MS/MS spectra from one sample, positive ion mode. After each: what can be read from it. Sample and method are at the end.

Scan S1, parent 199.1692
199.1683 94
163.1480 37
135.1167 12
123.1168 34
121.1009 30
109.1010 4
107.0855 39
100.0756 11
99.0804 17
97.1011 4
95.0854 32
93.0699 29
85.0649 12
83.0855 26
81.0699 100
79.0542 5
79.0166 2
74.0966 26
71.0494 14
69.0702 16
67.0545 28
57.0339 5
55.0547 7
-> Composition C12H23O2+; not identified further. tR 4.9 min.
Assigned peaks: 55.0547 C4H7+; 57.0339 C3H5O+; 67.0545 C5H7+; 69.0702 C5H9+; 71.0494 C4H7O+; 79.0542 C6H7+; 81.0699 C6H9+; 83.0855 C6H11+; 85.0649 C5H9O+; 93.0699 C7H9+; 95.0854 C7H11+; 99.0804 C6H11O+; 107.0855 C8H11+ (loss of C4H12O2); 121.1009 C9H13+ (loss of C3H10O2); 123.1168 C9H15+ (loss of C3H8O2); 135.1167 C10H15+ (loss of C2H8O2); 163.1480 C12H19+ (loss of 2 H2O); 199.1683 C12H23O2+ precursor

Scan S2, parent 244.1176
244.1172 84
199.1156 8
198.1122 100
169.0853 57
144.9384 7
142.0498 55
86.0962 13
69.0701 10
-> Likely formula C11H17NO5 ([M+H]+, ion C11H18NO5+). tR 1.0 min.
Assigned peaks: 69.0701 C5H9+; 86.0962 C5H12N+; 142.0498 C6H8NO3+; 169.0853 C9H13O3+ (loss of C2H5NO2); 198.1122 C10H16NO3+ (loss of CH2O2); 244.1172 C11H18NO5+ precursor
Candidates for C11H17NO5 [M+H]+, with the chance of each: CC(C)CC(C(=O)O)N1CC(C(=O)O)CC1=O 0.37; CCC(C)C(C(=O)O)N1CC(C(=O)O)CC1=O 0.05; none of these 0.58

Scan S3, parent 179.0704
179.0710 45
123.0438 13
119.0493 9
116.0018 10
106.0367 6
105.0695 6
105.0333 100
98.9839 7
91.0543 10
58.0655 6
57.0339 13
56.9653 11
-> Composition C10H11O3+; not identified further. Class: Benzene and substituted derivatives. tR 2.8 min.
Assigned peaks: 57.0339 C3H5O+; 91.0543 C7H7+ (loss of C3H4O3); 105.0333 C7H5O+ (loss of C3H6O2); 105.0695 C8H9+ (loss of C2H2O3); 119.0493 C8H7O+ (loss of C2H4O2); 123.0438 C7H7O2+ (loss of C3H4O); 179.0710 C10H11O3+ precursor
Candidates, with the chance of each: oxiran-2-ylmethyl benzoate, O=C(OCC1CO1)c1ccccc1 as [M+H]+ 0.08; 2,3-dihydroxypropyl benzoate, O=C(OCC(O)CO)c1ccccc1 as [M+H-H2O]+ 0.05; O=C(OCC=CO)c1ccccc1 as [M+H]+ (in silico) 0.03; none of these 0.84

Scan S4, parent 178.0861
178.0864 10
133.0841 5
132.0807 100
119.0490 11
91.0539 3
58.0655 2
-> Likely formula C10H11NO2 ([M+H]+, ion C10H12NO2+). tR 2.7 min.
Assigned peaks: 119.0490 C8H7O+ (loss of C2H5NO); 132.0807 C9H10N+ (loss of CH2O2); 178.0864 C10H12NO2+ precursor
Candidates for C10H11NO2 [M+H]+, with the chance of each: 1,2,3,4-Tetrahydroisoquinoline-3-carboxylic acid, O=C(O)C1Cc2ccccc2CN1 0.12; O=C(O)C1NCCc2ccccc21 0.03; none of these 0.85

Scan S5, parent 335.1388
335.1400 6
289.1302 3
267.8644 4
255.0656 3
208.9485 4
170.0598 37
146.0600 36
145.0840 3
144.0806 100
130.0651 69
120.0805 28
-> Composition C20H19N2O3+; not identified further. tR 3.2 min.
Assigned peaks: 120.0805 C8H10N+; 130.0651 C9H8N+; 144.0806 C10H10N+; 146.0600 C9H8NO+; 170.0598 C11H8NO+; 335.1400 C20H19N2O3+ precursor

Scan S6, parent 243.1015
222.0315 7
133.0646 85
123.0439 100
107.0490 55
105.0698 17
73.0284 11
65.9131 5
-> Composition C15H15O3+; not identified further. tR 3.3 min.
Assigned peaks: 73.0284 C3H5O2+; 105.0698 C8H9+; 107.0490 C7H7O+; 123.0439 C7H7O2+; 133.0646 C9H9O+

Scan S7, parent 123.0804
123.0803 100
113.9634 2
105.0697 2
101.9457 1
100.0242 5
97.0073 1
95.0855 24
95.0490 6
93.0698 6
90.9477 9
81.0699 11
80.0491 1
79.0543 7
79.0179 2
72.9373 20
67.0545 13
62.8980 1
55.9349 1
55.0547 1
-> Composition C8H11O+; not identified further. tR 3.1 min.
Assigned peaks: 55.0547 C4H7+ (loss of C4H4O); 67.0545 C5H7+ (loss of C3H4O); 79.0179 C5H3O+ (loss of C3H8); 79.0543 C6H7+ (loss of C2H4O); 81.0699 C6H9+ (loss of C2H2O); 93.0698 C7H9+ (loss of CH2O); 95.0490 C6H7O+ (loss of C2H4); 95.0855 C7H11+ (loss of CO); 105.0697 C8H9+ (loss of H2O); 123.0803 C8H11O+ precursor

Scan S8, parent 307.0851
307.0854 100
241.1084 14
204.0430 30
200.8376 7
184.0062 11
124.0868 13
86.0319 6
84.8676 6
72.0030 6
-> Likely formula C13H14N4O3S ([M+H]+, ion C13H15N4O3S+). Class: Benzene and substituted derivatives. tR 2.4 min.
Assigned peaks: 124.0868 C6H10N3+; 184.0062 C7H6NO3S+; 204.0430 C6H10N3O3S+; 241.1084 C13H13N4O+ (loss of H2O2S); 307.0854 C13H15N4O3S+ precursor
Candidates for C13H14N4O3S [M+H]+, with the chance of each: Cc1cc(C)nc(NS(=O)(=O)c2ccc(NC=O)cc2)n1 0.45; formylsulfamethin, Cc1cc(NS(=O)(=O)c2ccc(NC=O)cc2)nc(C)n1 0.11; C=Nc1ccc(S(=O)(=O)Nc2nc(C)cc(C)n2)cc1O (in silico) 0.03; none of these 0.41

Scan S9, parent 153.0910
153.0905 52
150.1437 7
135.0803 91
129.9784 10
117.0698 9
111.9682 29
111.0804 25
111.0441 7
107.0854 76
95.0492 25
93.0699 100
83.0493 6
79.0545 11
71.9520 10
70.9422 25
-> Composition C9H13O2+; not identified further. tR 2.2 min.
Assigned peaks: 79.0545 C6H7+ (loss of C3H6O2); 83.0493 C5H7O+ (loss of C4H6O); 93.0699 C7H9+ (loss of C2H4O2); 95.0492 C6H7O+ (loss of C3H6O); 107.0854 C8H11+ (loss of CH2O2); 111.0441 C6H7O2+ (loss of C3H6); 111.0804 C7H11O+ (loss of C2H2O); 117.0698 C9H9+ (loss of 2 H2O); 135.0803 C9H11O+ (loss of H2O); 153.0905 C9H13O2+ precursor

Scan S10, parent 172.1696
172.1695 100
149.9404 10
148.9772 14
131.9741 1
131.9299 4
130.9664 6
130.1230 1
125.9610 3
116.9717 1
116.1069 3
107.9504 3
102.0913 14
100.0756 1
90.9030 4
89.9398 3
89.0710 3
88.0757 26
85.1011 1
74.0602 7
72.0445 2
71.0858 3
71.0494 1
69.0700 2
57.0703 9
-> Likely formula C10H21NO ([M+H]+, ion C10H22NO+). tR 5.1 min.
Assigned peaks: 57.0703 C4H9+; 69.0700 C5H9+; 71.0858 C5H11+; 72.0445 C3H6NO+; 74.0602 C3H8NO+ (loss of C7H14); 85.1011 C6H13+ (loss of C4H9NO); 88.0757 C4H10NO+ (loss of C6H12); 102.0913 C5H12NO+ (loss of C5H10); 116.1069 C6H14NO+ (loss of C4H8); 172.1695 C10H22NO+ precursor
Candidates for C10H21NO [M+H]+, with the chance of each: Decanamide, CCCCCCCCCC(N)=O 0.48; none of these 0.52

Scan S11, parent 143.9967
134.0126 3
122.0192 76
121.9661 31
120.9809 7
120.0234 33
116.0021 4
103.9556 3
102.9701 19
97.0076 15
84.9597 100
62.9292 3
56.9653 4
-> Not annotated. tR 2.4 min.

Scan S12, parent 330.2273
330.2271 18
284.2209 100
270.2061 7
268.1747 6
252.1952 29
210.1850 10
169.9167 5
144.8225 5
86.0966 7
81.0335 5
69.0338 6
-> Likely formula C17H31NO5 ([M+H]+, ion C17H32NO5+). tR 3.7 min.
Assigned peaks: 69.0338 C4H5O+; 81.0335 C5H5O+; 86.0966 C5H12N+; 210.1850 C13H24NO+; 252.1952 C15H26NO2+ (loss of C2H6O3); 270.2061 C15H28NO3+ (loss of C2H4O2); 284.2209 C16H30NO3+ (loss of CH2O2); 330.2271 C17H32NO5+ precursor
Candidates for C17H31NO5 [M+H]+, with the chance of each: 2-[(10-methoxy-10-oxodecanoyl)amino]-4-methylpentanoic acid, COC(=O)CCCCCCCCC(=O)NC(CC(C)C)C(=O)O 0.11; CCC(C)C(NC(=O)CCCCCCCCC(=O)OC)C(=O)O (in silico) 0.05; none of these 0.84

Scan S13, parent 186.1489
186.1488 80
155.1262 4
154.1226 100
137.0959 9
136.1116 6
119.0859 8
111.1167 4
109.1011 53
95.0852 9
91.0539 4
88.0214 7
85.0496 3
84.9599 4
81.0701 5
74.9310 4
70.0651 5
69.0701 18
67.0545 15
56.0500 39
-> Likely formula C10H19NO2 ([M+H]+, ion C10H20NO2+). tR 3.3 min.
Assigned peaks: 56.0500 C3H6N+; 67.0545 C5H7+; 69.0701 C5H9+; 70.0651 C4H8N+; 81.0701 C6H9+; 95.0852 C7H11+ (loss of C3H9NO2); 109.1011 C8H13+ (loss of C2H7NO2); 119.0859 C9H11+ (loss of CH9NO2); 136.1116 C9H14N+ (loss of CH6O2); 137.0959 C9H13O+ (loss of CH7NO); 154.1226 C9H16NO+ (loss of CH4O); 186.1488 C10H20NO2+ precursor
Candidates for C10H19NO2 [M+H]+, with the chance of each: methyl 2-[1-(aminomethyl)cyclohexyl]acetate, COC(=O)CC1(CN)CCCCC1 0.50; none of these 0.50

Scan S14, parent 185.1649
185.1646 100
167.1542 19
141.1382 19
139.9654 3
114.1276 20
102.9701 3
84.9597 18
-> Ion formula probably C10H21N2O+. tR 3.2 min.
Assigned peaks: 114.1276 C7H16N+ (loss of C3H5NO); 141.1382 C8H17N2+ (loss of C2H4O); 167.1542 C10H19N2+ (loss of H2O); 185.1646 C10H21N2O+ precursor

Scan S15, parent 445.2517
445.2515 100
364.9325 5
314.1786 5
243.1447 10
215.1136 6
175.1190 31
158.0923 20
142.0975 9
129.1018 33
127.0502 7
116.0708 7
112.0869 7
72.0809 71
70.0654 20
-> Likely formula C17H32N8O6 ([M+H]+, ion C17H33N8O6+). tR 2.6 min.
Assigned peaks: 70.0654 C4H8N+; 72.0809 C4H10N+; 112.0869 C5H10N3+; 116.0708 C5H10NO2+; 127.0502 C5H7N2O2+; 129.1018 C6H13N2O+; 142.0975 C6H12N3O+; 158.0923 C6H12N3O2+; 175.1190 C6H15N4O2+; 215.1136 C8H15N4O3+; 243.1447 C10H19N4O3+; 314.1786 C8H24N7O6+; 445.2515 C17H33N8O6+ precursor

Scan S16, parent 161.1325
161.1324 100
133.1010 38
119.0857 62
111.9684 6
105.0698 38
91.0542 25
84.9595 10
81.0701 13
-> Composition C12H17+; not identified further. tR 4.7 min.
Assigned peaks: 81.0701 C6H9+ (loss of C6H8); 91.0542 C7H7+ (loss of C5H10); 105.0698 C8H9+ (loss of C4H8); 119.0857 C9H11+ (loss of C3H6); 133.1010 C10H13+ (loss of C2H4); 161.1324 C12H17+ precursor

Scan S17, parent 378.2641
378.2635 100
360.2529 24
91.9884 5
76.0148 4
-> Composition C22H36NO4+; not identified further. tR 4.4 min.
Assigned peaks: 360.2529 C22H34NO3+ (loss of H2O); 378.2635 C22H36NO4+ precursor
Candidates for C22H35NO4 [M+H]+, with the chance of each: CCN1CC2(C)CCC(O)C34C1C(CC23)C12CCC(CC14)C(O)(CO)C2O 0.11; none of these 0.89

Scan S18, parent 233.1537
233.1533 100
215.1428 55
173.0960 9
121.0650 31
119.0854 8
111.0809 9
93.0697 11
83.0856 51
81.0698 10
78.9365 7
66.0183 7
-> Composition C15H21O2+; not identified further. tR 5.0 min.
Assigned peaks: 81.0698 C6H9+; 83.0856 C6H11+; 93.0697 C7H9+; 111.0809 C7H11O+; 119.0854 C9H11+; 121.0650 C8H9O+; 173.0960 C12H13O+ (loss of C3H8O); 215.1428 C15H19O+ (loss of H2O); 233.1533 C15H21O2+ precursor

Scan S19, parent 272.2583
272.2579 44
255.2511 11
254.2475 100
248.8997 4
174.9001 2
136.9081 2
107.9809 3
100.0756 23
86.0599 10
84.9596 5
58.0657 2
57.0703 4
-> Likely formula C16H33NO2 ([M+H]+, ion C16H34NO2+). tR 5.1 min.
Assigned peaks: 57.0703 C4H9+; 86.0599 C4H8NO+; 100.0756 C5H10NO+; 254.2475 C16H32NO+ (loss of H2O); 272.2579 C16H34NO2+ precursor
Candidates for C16H33NO2 [M+H]+, with the chance of each: CCCCCCCCCCCCN1CCOC(O)C1 (in silico) 0.11; none of these 0.89

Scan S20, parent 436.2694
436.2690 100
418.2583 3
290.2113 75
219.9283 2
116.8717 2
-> Composition C24H38NO6+; not identified further. tR 4.0 min.
Assigned peaks: 290.2113 C18H28NO2+; 418.2583 C24H36NO5+ (loss of H2O); 436.2690 C24H38NO6+ precursor

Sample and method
Species: Mus musculus
MS platform: Q Exactive
Material: blood plasma
Treatment: vehicle (borate-buffered saline)
Strain: C57BL/6N
Method: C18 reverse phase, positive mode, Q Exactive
Latitude and longitude as deposited: 40.10 N, 107.25 W
Time: day 64
Social defeat: yes
Setting: chronic disruption of rhythms
Study: ONR Primary - plasma
Accession: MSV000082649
